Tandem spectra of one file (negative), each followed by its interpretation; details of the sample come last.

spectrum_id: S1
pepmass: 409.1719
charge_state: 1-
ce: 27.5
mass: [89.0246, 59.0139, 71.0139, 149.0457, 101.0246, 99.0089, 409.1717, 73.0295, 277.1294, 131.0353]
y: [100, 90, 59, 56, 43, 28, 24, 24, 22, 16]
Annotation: Composition C17H29O11-; not identified further.
Assigned peaks: 59.0139 C2H3O2-; 71.0139 C3H3O2-; 73.0295 C3H5O2-; 89.0246 C3H5O3-; 99.0089 C4H3O3-; 101.0246 C4H5O3-; 131.0353 C5H7O4-; 149.0457 C5H9O5-; 277.1294 C12H21O7-; 409.1717 precursor

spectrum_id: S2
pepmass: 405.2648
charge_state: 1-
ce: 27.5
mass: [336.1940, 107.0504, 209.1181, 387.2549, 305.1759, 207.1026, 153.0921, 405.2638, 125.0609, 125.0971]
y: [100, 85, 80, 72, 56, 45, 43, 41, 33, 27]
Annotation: Likely formula C24H38O5 ([M-H]-, ion C24H37O5-).
Structure candidates for C24H38O5 [M-H]-, most likely first: CCC(C)C(=O)C=C(O)C1(CC=C(C)C)CC(C(C)(O)CCC=C(C)C)OC1=O, p=20%; C#CC(O)(CC=CC1C(O)CC(=O)C1CCCCCCC(=O)O)CCCCCC, p=4%; something else, p=76%
Assigned peaks: 107.0504 C7H7O-; 125.0609 C7H9O2-; 125.0971 C8H13O-; 153.0921 C9H13O2-; 207.1026 C12H15O3-; 209.1181 C12H17O3-; 305.1759 C18H25O4-; 336.1940 C19H28O5-•; 387.2549 C24H35O4-; 405.2638 precursor

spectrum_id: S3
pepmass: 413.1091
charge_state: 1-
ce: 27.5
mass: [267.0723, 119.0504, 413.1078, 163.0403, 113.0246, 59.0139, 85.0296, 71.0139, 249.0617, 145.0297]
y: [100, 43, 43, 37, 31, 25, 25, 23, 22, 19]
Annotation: Composition C18H21O11-; not identified further.
Assigned peaks: 59.0139 C2H3O2-; 71.0139 C3H3O2-; 85.0296 C4H5O2-; 113.0246 C5H5O3-; 119.0504 C8H7O-; 145.0297 C9H5O2-; 163.0403 C9H7O3-; 249.0617 C9H13O8-; 267.0723 C9H15O9-; 413.1078 precursor

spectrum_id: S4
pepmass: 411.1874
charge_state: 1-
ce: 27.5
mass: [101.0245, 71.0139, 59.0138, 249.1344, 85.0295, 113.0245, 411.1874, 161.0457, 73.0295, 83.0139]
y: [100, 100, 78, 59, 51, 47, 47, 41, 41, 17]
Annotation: Composition C17H31O11-; not identified further. Likely class: Fatty Acyls.
Assigned peaks: 59.0138 C2H3O2-; 71.0139 C3H3O2-; 73.0295 C3H5O2-; 83.0139 C4H3O2-; 85.0295 C4H5O2-; 101.0245 C4H5O3-; 113.0245 C5H5O3-; 161.0457 C6H9O5-; 249.1344 C11H21O6-; 411.1874 precursor

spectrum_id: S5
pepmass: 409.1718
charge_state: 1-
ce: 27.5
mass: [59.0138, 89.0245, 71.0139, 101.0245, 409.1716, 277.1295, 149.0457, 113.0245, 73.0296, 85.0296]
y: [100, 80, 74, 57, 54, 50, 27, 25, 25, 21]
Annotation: Composition C17H29O11-; not identified further.
Assigned peaks: 59.0138 C2H3O2-; 71.0139 C3H3O2-; 73.0296 C3H5O2-; 85.0296 C4H5O2-; 89.0245 C3H5O3-; 101.0245 C4H5O3-; 113.0245 C5H5O3-; 149.0457 C5H9O5-; 277.1295 C12H21O7-; 409.1716 precursor

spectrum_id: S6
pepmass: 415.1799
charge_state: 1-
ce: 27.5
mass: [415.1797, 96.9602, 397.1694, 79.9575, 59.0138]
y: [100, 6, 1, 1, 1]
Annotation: Likely formula C20H32O7S ([M-H]-, ion C20H31O7S-).
Assigned peaks: 59.0138 C2H3O2-; 96.9602 HO4S-; 397.1694 C20H29O6S-; 415.1797 precursor

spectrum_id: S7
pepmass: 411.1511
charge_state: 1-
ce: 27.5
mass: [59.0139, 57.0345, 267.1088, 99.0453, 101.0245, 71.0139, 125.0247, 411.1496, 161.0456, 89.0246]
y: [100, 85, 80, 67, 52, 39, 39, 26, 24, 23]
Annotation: Composition C16H27O12-; not identified further. Likely class: Saccharolipids.
Assigned peaks: 57.0345 C3H5O-; 59.0139 C2H3O2-; 71.0139 C3H3O2-; 89.0246 C3H5O3-; 99.0453 C5H7O2-; 101.0245 C4H5O3-; 125.0247 C6H5O3-; 161.0456 C6H9O5-; 267.1088 C10H19O8-; 411.1496 precursor

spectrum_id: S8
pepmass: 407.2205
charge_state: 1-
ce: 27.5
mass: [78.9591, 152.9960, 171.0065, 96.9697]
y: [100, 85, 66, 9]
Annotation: [M-H]- of LPA 16:1, C19H37O7P.
Assigned peaks: 78.9591 O3P-; 96.9697 H2O4P-; 152.9960 C3H6O5P-; 171.0065 C3H8O6P-

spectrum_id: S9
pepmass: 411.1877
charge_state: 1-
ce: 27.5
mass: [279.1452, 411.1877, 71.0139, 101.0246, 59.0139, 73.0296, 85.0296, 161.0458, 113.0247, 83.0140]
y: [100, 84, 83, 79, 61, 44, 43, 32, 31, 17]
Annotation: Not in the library, but it fragments like a known compound (CCCOC1OC(CO)C(O)C(O)C1OC1OCC(O)C(O)C1O) offset by +58.0419 = +C3H6O. Likely C17H32O11, observed as [M-H]-. The scaffold is a hypothesis.
Assigned peaks: 59.0139 C2H3O2-; 71.0139 C3H3O2-; 73.0296 C3H5O2-; 83.0140 C4H3O2-; 85.0296 C4H5O2-; 101.0246 C4H5O3-; 113.0247 C5H5O3-; 161.0458 C6H9O5-; 279.1452 C12H23O7-; 411.1877 precursor

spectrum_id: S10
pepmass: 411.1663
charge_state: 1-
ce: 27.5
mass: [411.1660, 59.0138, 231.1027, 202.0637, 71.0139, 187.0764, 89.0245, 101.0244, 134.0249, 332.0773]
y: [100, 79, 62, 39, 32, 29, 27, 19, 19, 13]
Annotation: Likely formula C20H28O9 ([M-H]-, ion C20H27O9-).
Assigned peaks: 59.0138 C2H3O2-; 71.0139 C3H3O2-; 89.0245 C3H5O3-; 101.0244 C4H5O3-; 187.0764 C12H11O2-; 202.0637 C12H10O3-•; 231.1027 C14H15O3-; 411.1660 precursor

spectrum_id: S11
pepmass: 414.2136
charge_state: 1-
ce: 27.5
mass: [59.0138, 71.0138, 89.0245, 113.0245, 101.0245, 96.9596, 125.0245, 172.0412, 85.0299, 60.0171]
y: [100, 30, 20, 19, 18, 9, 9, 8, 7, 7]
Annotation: Composition C20H32NO8-; not identified further.
Assigned peaks: 59.0138 C2H3O2-; 71.0138 C3H3O2-; 85.0299 C4H5O2-; 89.0245 C3H5O3-; 101.0245 C4H5O3-; 113.0245 C5H5O3-; 125.0245 C6H5O3-; 172.0412 C10H6NO2-

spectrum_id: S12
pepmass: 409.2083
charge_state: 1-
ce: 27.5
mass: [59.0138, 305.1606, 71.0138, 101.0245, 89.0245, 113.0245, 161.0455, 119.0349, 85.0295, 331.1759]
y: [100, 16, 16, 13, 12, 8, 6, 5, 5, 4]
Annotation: Composition C18H33O10-; not identified further.
Assigned peaks: 59.0138 C2H3O2-; 71.0138 C3H3O2-; 85.0295 C4H5O2-; 89.0245 C3H5O3-; 101.0245 C4H5O3-; 113.0245 C5H5O3-; 119.0349 C4H7O4-; 161.0455 C6H9O5-; 305.1606 C14H25O7-; 331.1759 C16H27O7-

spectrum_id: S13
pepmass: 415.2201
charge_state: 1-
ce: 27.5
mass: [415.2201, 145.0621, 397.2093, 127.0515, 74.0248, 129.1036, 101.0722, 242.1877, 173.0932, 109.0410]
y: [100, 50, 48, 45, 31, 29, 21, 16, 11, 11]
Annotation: Likely formula C18H32N4O7 ([M-H]-, ion C18H31N4O7-). Likely class: Polypeptides.
Assigned peaks: 74.0248 C2H4NO2-; 101.0722 C4H9N2O-; 109.0410 C5H5N2O-; 127.0515 C5H7N2O2-; 129.1036 C6H13N2O-; 145.0621 C5H9N2O3-; 173.0932 C7H13N2O3-; 242.1877 C12H24N3O2-; 397.2093 C18H29N4O6-; 415.2201 precursor

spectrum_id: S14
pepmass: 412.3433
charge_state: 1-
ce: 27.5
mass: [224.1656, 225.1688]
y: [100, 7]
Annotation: Likely formula C24H47NO4 ([M-H]-, ion C24H46NO4-).
Assigned peaks: 224.1656 C13H22NO2-

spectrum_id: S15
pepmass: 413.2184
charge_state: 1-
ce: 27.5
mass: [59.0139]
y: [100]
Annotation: Likely formula C21H34O8 ([M-H]-, ion C21H33O8-).
Structure candidates for C21H34O8 [M-H]-, most likely first: CC(=O)OC1C(OC(C)CCC2C(C)=CC(=O)CC2(C)C)OC(CO)C(O)C1O (in silico), p=10%; something else, p=90%
Assigned peaks: 59.0139 C2H3O2-

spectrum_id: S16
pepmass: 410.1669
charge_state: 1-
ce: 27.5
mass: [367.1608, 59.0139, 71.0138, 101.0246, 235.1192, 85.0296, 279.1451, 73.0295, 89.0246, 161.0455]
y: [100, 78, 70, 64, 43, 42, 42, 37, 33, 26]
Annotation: Ion formula probably C16H28NO11-.
Assigned peaks: 59.0139 C2H3O2-; 71.0138 C3H3O2-; 73.0295 C3H5O2-; 85.0296 C4H5O2-; 89.0246 C3H5O3-; 101.0246 C4H5O3-; 161.0455 C6H9O5-; 235.1192 C10H19O6-; 279.1451 C12H23O7-; 367.1608 C15H27O10-

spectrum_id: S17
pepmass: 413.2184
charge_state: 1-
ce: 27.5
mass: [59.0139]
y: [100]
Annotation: Likely formula C21H34O8 ([M-H]-, ion C21H33O8-).
Structure candidates for C21H34O8 [M-H]-, most likely first: CC(=O)OC1C(OC(C)CCC2C(C)=CC(=O)CC2(C)C)OC(CO)C(O)C1O (in silico), p=10%; something else, p=90%
Assigned peaks: 59.0139 C2H3O2-

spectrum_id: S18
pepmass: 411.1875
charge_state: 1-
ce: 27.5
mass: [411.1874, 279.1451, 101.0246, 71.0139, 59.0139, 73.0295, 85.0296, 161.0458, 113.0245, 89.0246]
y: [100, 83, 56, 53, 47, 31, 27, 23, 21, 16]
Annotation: Likely formula C17H32O11 ([M-H]-, ion C17H31O11-). Likely class: Fatty Acyls.
Assigned peaks: 59.0139 C2H3O2-; 71.0139 C3H3O2-; 73.0295 C3H5O2-; 85.0296 C4H5O2-; 89.0246 C3H5O3-; 101.0246 C4H5O3-; 113.0245 C5H5O3-; 161.0458 C6H9O5-; 279.1451 C12H23O7-; 411.1874 precursor

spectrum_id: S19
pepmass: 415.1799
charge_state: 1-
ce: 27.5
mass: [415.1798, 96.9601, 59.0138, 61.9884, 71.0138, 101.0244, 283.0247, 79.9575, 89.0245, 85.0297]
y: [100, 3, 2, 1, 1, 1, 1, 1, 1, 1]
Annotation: Composition C20H31O7S-; not identified further.
Assigned peaks: 59.0138 C2H3O2-; 71.0138 C3H3O2-; 85.0297 C4H5O2-; 89.0245 C3H5O3-; 96.9601 HO4S-; 101.0244 C4H5O3-; 415.1798 precursor

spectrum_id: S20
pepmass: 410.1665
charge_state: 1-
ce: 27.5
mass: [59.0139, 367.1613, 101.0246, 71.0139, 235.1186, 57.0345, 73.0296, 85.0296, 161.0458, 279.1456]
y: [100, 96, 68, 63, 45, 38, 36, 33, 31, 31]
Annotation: Ion formula probably C16H28NO11-.
Assigned peaks: 57.0345 C3H5O-; 59.0139 C2H3O2-; 71.0139 C3H3O2-; 73.0296 C3H5O2-; 85.0296 C4H5O2-; 101.0246 C4H5O3-; 161.0458 C6H9O5-; 235.1186 C10H19O6-; 279.1456 C12H23O7-; 367.1613 C15H27O10-

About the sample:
Source given for the study: Aconitum carmichaelii
MS platform: Q Exactive
Data set: Reference metabolome of Aconitum carmichaelii, several tissues, redundant spectra removed
